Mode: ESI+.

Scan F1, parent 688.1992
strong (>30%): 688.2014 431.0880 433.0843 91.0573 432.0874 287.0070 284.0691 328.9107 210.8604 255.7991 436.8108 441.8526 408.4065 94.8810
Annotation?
Unknown. It comes off at 1073 s.

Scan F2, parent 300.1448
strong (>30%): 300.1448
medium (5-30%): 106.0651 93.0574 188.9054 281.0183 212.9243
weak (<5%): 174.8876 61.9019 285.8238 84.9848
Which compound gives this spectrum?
Unknown. It comes off at 1060 s.

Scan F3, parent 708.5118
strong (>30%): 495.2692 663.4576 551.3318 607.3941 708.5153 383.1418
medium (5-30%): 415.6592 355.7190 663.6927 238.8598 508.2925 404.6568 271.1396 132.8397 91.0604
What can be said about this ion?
Unknown. It comes off at 1070 s.

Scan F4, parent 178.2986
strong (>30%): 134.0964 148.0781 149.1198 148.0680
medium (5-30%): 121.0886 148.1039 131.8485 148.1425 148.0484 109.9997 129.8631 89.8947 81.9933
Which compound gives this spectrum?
No annotation. It comes off at 1066 s.

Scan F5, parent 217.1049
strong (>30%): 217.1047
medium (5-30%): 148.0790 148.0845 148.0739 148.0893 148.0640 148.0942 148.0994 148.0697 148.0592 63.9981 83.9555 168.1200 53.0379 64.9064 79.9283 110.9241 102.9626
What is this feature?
Unknown. It comes off at 1061 s.

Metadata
Sample origin: Escherichia coli
MS platform: Orbitrap Fusion Lumos
Preparation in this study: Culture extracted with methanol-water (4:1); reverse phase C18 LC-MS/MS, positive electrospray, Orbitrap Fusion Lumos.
This injection: material: bacterial culture; strain: BL21(DE3); extract: methanol-water (4:1); bile acid set: conjugated (TG); genotype: expressing Bifidobacterium bile salt hydrolase; treatment: taurocholic acid and glycocholic acid; method: C18 reverse phase, positive ESI, Orbitrap Fusion Lumos
Title: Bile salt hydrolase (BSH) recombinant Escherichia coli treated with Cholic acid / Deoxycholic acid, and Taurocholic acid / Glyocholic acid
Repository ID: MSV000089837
